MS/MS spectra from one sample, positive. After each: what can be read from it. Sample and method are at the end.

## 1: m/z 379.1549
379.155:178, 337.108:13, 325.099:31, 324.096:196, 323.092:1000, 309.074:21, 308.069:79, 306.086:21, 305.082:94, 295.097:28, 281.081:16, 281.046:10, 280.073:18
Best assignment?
The ion is C23H23O5+. Likely class: Benzopyrans. (p = 0.97). It comes off at 8.5 min.
Peak assignments: 379.155 C23H23O5+ (precursor) | 323.092 C19H15O5+ loss of C4H8 | 305.082 C19H13O4+ loss of C4H10O

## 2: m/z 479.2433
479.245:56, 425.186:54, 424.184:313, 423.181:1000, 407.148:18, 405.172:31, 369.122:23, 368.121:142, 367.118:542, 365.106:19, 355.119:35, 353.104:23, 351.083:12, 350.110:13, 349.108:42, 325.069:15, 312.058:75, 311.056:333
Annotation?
Ion C29H35O6+, likely [M+H]+ of C29H34O6; structure open. Likely class: Benzopyrans. (p = 0.93). It comes off at 8.8 min.
Peak assignments: 479.245 C29H35O6+ (precursor) | 423.181 C25H27O6+ loss of C4H8 | 367.118 C21H19O6+ loss of C8H16 | 349.108 C21H17O5+ loss of C8H18O | 311.056 C17H11O6+ loss of C12H24
Chance of each structure for C29H34O6 [M+H]+: COc1c(O)c(CC=C(C)C)c2c(=O)c3c(O)cc(O)c(CC=C(C)C)c3oc2c1CC=C(C)C: 0.20 | 7-O-methylgarcinone, COc1c(O)c(CC=C(C)C)c2oc3cc(O)c(CC=C(C)C)c(O)c3c(=O)c2c1CC=C(C)C: 0.04 | other: 0.76

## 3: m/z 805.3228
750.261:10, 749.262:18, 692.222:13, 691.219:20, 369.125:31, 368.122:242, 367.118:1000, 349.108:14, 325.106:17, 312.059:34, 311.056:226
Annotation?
Unknown. It comes off at 9.2 min.

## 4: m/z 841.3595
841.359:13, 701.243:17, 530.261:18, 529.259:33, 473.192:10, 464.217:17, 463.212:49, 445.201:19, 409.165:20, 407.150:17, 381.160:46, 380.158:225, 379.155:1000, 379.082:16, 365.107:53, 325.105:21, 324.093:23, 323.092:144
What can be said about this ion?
Unknown. It comes off at 8.8 min.

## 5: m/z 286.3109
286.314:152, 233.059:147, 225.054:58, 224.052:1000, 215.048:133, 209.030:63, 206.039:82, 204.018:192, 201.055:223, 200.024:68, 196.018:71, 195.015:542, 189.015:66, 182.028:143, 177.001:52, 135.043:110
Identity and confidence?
Unknown. It comes off at 8.0 min.

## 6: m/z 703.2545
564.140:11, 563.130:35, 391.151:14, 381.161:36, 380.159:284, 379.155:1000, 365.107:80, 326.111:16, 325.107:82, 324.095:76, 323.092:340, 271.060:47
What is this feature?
Not annotated. It comes off at 8.9 min.

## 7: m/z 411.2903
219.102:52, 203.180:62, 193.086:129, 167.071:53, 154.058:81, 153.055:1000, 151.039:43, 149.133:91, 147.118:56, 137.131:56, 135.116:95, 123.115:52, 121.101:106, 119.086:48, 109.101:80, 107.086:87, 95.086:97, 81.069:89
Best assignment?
Tentative composition C27H39O3+. (p = 0.81). It comes off at 9.4 min.
Peak assignments: 219.102 C13H15O3+ loss of C14H24 | 203.180 C15H23+ | 193.086 C11H13O3+ | 167.071 C9H11O3+ | 153.055 C8H9O3+ | 151.039 C8H7O3+ | 149.133 C11H17+ | 135.116 C10H15+ | 121.101 C9H13+ | 119.086 C9H11+ | 109.101 C8H13+ | 107.086 C8H11+ | 95.086 C7H11+ | 81.069 C6H9+

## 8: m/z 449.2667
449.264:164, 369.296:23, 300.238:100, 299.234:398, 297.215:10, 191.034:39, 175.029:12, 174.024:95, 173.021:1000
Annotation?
Ion C27H38NaO4+, likely [M+Na]+ of C27H38O4; structure open. (p = 0.96). It comes off at 7.9 min.
Peak assignments: 449.264 C27H38NaO4+ (precursor) | 299.234 C19H32NaO+ loss of C8H6O3 | 173.021 C8H6NaO3+

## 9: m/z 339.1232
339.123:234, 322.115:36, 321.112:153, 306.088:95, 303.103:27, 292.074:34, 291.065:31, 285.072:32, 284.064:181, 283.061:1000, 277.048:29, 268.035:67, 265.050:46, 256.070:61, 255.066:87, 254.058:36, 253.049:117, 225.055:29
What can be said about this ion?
The ion is C20H19O5+. (p = 1.00). It comes off at 8.7 min.
Peak assignments: 339.123 C20H19O5+ (precursor) | 321.112 C20H17O4+ loss of H2O | 283.061 C16H11O5+ loss of C4H8 | 265.050 C16H9O4+ loss of C4H10O | 255.066 C15H11O4+ loss of C5H8O | 253.049 C15H9O4+ loss of C5H10O

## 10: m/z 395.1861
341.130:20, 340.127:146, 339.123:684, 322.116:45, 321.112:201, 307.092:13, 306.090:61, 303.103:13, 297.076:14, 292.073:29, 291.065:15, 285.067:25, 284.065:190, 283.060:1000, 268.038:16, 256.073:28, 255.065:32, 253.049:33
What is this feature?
The ion is C24H27O5+. Likely class: Benzopyrans. (p = 0.98). It comes off at 8.7 min.
Peak assignments: 339.123 C20H19O5+ loss of C4H8 | 321.112 C20H17O4+ loss of C4H10O | 283.060 C16H11O5+ loss of C8H16

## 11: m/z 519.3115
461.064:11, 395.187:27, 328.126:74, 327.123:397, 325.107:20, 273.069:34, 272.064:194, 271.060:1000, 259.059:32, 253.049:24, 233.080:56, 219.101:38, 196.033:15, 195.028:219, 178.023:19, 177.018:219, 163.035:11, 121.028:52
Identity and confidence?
Ion C33H43O5+, likely [M+H]+ of C33H42O5; structure open. (p = 0.95). It comes off at 8.4 min.
Peak assignments: 327.123 C19H19O5+ loss of C14H24 | 271.060 C15H11O5+ | 233.080 C13H13O4+ | 195.028 C9H7O5+ | 177.018 C9H5O4+ | 121.028 C7H5O2+

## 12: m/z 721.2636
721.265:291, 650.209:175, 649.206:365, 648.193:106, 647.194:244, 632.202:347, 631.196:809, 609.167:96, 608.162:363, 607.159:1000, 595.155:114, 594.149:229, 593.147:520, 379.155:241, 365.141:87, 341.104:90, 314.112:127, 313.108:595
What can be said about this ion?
Unassigned. It comes off at 8.1 min.

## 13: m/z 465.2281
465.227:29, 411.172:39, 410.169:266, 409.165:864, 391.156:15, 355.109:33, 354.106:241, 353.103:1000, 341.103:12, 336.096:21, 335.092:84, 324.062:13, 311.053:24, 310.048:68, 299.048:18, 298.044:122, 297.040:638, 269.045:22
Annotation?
Ion C28H33O6+, likely [M+H]+ of C28H32O6; structure open. Likely class: Benzopyrans. (p = 0.98). It comes off at 8.3 min.
Peak assignments: 465.227 C28H33O6+ (precursor) | 409.165 C24H25O6+ loss of C4H8 | 353.103 C20H17O6+ loss of C8H16 | 335.092 C20H15O5+ loss of C8H18O | 297.040 C16H9O6+ loss of C12H24

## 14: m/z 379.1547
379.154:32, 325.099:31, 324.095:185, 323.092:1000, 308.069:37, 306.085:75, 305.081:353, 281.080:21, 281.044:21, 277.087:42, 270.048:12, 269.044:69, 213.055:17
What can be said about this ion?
The ion is C23H23O5+. Likely class: Benzopyrans. (p = 0.97). It comes off at 8.3 min.
Peak assignments: 379.154 C23H23O5+ (precursor) | 323.092 C19H15O5+ loss of C4H8 | 305.081 C19H13O4+ loss of C4H10O | 277.087 C18H13O3+ loss of C5H10O2 | 269.044 C15H9O5+ loss of C8H14

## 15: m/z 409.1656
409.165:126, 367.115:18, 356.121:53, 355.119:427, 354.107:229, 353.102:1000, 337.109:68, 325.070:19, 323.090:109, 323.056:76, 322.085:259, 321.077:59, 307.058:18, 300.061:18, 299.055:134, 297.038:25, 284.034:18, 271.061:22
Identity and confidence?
Ion C24H25O6+, likely [M+H]+ of C24H24O6; structure open. Likely class: Benzopyrans. (p = 0.91). It comes off at 8.1 min.
Peak assignments: 409.165 C24H25O6+ (precursor) | 355.119 C20H19O6+ loss of C4H6 | 353.102 C20H17O6+ loss of C4H8 | 323.056 C18H11O6+ loss of C6H14 | 322.085 C19H14O5+• | 321.077 C19H13O5+ loss of C5H12O | 299.055 C16H11O6+ loss of C8H14
Chance of each structure for C24H26O7 [M+H-H2O]+: COc1c(O)cc2oc3cc4c(c(O)c3c(=O)c2c1CC=C(C)C)CC(O)C(C)(C)O4: 0.06 | COc1c(O)cc2oc3cc(O)c(CC=C(C)CO)c(O)c3c(=O)c2c1CC=C(C)C: 0.05 | other: 0.89

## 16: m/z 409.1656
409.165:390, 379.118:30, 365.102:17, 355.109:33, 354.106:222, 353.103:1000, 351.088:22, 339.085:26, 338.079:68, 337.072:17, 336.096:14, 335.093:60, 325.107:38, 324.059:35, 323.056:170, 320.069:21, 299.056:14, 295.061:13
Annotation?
The ion is C24H25O6+. Likely class: Benzopyrans. (p = 1.00). It comes off at 8.6 min.
Peak assignments: 409.165 C24H25O6+ (precursor) | 353.103 C20H17O6+ loss of C4H8 | 335.093 C20H15O5+ loss of C4H10O | 323.056 C18H11O6+ loss of C6H14

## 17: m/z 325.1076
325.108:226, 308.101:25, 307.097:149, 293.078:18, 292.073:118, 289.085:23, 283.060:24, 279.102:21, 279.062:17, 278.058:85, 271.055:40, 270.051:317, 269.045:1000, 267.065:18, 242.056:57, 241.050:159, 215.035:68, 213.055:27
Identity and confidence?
The ion is C19H17O5+. Possibly formed in the source. (p = 1.00). It comes off at 7.8 min.
Peak assignments: 325.108 C19H17O5+ (precursor) | 307.097 C19H15O4+ loss of H2O | 292.073 C18H12O4+• | 269.045 C15H9O5+ loss of C4H8 | 241.050 C14H9O4+ loss of C5H8O

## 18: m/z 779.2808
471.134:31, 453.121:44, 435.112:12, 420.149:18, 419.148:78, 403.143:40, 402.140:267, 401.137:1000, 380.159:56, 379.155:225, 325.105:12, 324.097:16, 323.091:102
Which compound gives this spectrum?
Unknown. It comes off at 8.5 min.

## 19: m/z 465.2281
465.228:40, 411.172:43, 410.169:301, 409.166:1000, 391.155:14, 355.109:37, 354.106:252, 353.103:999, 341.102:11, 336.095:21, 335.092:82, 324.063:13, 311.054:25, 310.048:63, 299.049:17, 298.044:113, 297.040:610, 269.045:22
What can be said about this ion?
Ion C28H33O6+, likely [M+H]+ of C28H32O6; structure open. Likely class: Benzopyrans. (p = 0.98). It comes off at 8.2 min.
Peak assignments: 465.228 C28H33O6+ (precursor) | 409.166 C24H25O6+ loss of C4H8 | 353.103 C20H17O6+ loss of C8H16 | 335.092 C20H15O5+ loss of C8H18O | 297.040 C16H9O6+ loss of C12H24

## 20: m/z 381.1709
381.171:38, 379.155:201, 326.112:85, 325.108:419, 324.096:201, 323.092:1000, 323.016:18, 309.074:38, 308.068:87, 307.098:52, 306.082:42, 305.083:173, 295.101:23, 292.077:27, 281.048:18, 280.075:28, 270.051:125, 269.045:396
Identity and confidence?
Ion C23H25O5+, likely [M+H]+ of C23H24O5; structure open. Likely class: Benzopyrans. (p = 0.97). It comes off at 8.4 min.
Peak assignments: 381.171 C23H25O5+ (precursor) | 325.108 C19H17O5+ loss of C4H8 | 323.092 C19H15O5+ loss of C4H10 | 307.098 C19H15O4+ loss of C4H10O | 269.045 C15H9O5+ loss of C8H16

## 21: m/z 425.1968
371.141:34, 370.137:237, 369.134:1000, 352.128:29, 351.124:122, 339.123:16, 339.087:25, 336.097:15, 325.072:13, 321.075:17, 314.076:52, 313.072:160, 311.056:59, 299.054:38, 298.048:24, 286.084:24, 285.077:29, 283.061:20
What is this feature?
The ion is C25H29O6+. Likely class: Benzopyrans. (p = 0.98). It comes off at 8.8 min.
Peak assignments: 369.134 C21H21O6+ loss of C4H8 | 351.124 C21H19O5+ loss of C4H10O | 313.072 C17H13O6+ loss of C8H16 | 311.056 C17H11O6+ loss of C8H18

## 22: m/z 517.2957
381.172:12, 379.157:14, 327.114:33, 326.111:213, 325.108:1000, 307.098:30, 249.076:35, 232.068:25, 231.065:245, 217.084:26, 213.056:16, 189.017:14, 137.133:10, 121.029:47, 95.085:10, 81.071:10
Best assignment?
Unknown. It comes off at 9.1 min.

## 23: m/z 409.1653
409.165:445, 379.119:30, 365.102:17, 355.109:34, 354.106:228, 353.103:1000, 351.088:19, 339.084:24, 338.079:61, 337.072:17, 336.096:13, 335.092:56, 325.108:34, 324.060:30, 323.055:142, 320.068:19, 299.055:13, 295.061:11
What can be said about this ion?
The ion is C24H25O6+. Likely class: Benzopyrans. (p = 1.00). It comes off at 8.5 min.
Peak assignments: 409.165 C24H25O6+ (precursor) | 353.103 C20H17O6+ loss of C4H8 | 335.092 C20H15O5+ loss of C4H10O | 323.055 C18H11O6+ loss of C6H14

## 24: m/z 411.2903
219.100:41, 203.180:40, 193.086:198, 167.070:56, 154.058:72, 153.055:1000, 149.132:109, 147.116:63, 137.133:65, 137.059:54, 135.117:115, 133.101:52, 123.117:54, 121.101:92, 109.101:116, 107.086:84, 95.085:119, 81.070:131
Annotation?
Tentative composition C27H39O3+. (p = 0.81). It comes off at 9.4 min.
Peak assignments: 203.180 C15H23+ | 193.086 C11H13O3+ | 167.070 C9H11O3+ | 153.055 C8H9O3+ | 149.132 C11H17+ | 147.116 C11H15+ | 137.133 C10H17+ | 137.059 C8H9O2+ | 135.117 C10H15+ | 133.101 C10H13+ | 123.117 C9H15+ | 121.101 C9H13+ | 109.101 C8H13+ | 107.086 C8H11+ | 95.085 C7H11+ | 81.070 C6H9+

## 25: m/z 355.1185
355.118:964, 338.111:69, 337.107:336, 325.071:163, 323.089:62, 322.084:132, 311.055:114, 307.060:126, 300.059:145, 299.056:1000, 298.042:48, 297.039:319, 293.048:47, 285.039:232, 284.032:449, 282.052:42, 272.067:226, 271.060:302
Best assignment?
The ion is C20H19O6+. (p = 0.99). It comes off at 8.0 min.
Peak assignments: 355.118 C20H19O6+ (precursor) | 337.107 C20H17O5+ loss of H2O | 325.071 C18H13O6+ loss of C2H6 | 322.084 C19H14O5+• | 311.055 C17H11O6+ loss of C3H8 | 307.060 C18H11O5+ loss of C2H8O | 299.056 C16H11O6+ loss of C4H8 | 297.039 C16H9O6+ loss of C4H10 | 285.039 C15H9O6+ loss of C5H10 | 284.032 C15H8O6+• | 272.067 C15H12O5+• | 271.060 C15H11O5+ loss of C5H8O

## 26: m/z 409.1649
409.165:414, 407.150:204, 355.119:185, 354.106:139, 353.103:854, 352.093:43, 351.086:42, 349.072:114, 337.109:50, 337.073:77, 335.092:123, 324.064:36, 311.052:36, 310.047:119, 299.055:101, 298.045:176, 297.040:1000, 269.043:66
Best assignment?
The ion is C24H25O6+. (p = 0.95). It comes off at 8.2 min.
Peak assignments: 409.165 C24H25O6+ (precursor) | 355.119 C20H19O6+ loss of C4H6 | 353.103 C20H17O6+ loss of C4H8 | 351.086 C20H15O6+ loss of C4H10 | 335.092 C20H15O5+ loss of C4H10O | 310.047 C17H10O6+• | 299.055 C16H11O6+ loss of C8H14 | 297.040 C16H9O6+ loss of C8H16 | 269.043 C15H9O5+ loss of C9H16O

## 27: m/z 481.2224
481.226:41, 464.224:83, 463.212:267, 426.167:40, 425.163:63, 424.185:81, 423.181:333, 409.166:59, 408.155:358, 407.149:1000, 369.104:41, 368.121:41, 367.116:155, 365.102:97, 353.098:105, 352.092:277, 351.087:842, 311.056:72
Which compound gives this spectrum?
Ion C28H33O7+, likely [M+H]+ of C28H32O7; structure open. Likely class: Benzopyrans. (p = 0.92). It comes off at 8.8 min.
Peak assignments: 481.226 C28H33O7+ (precursor) | 463.212 C28H31O6+ loss of H2O | 423.181 C25H27O6+ loss of C3H6O | 409.166 C24H25O6+ loss of C4H8O | 407.149 C24H23O6+ loss of C4H10O | 365.102 C21H17O6+ loss of C7H16O | 351.087 C20H15O6+ loss of C8H18O | 311.056 C17H11O6+ loss of C11H22O

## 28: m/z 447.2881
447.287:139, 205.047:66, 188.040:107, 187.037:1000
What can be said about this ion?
Ion C28H40NaO3+, likely [M+Na]+ of C28H40O3; structure open. (p = 0.91). It comes off at 9.6 min.
Peak assignments: 447.287 C28H40NaO3+ (precursor) | 187.037 C9H8NaO3+

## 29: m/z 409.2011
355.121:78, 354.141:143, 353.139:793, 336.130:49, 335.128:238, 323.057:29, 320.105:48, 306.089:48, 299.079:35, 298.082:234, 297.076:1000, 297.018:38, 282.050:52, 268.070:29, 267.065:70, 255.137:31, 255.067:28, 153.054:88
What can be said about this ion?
Ion C25H29O5+, likely [M+H]+ of C25H28O5; structure open. (p = 0.94). It comes off at 9.6 min.
Peak assignments: 353.139 C21H21O5+ loss of C4H8 | 335.128 C21H19O4+ loss of C4H10O | 297.076 C17H13O5+ loss of C8H16 | 267.065 C16H11O4+ loss of C9H18O | 153.054 C8H9O3+

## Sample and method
Source given for the study: food metagenome
Mass spectrometer: maXis
Sample: method: C18 reverse phase UHPLC, ESI positive, Bruker maXis impact HD; extract: ethanol-water (19:1); material: mangosteen; setting: solid material, frozen; food category: food_source_plant
Data set: GFOP - Food - Beverage - Data set 1
Keywords: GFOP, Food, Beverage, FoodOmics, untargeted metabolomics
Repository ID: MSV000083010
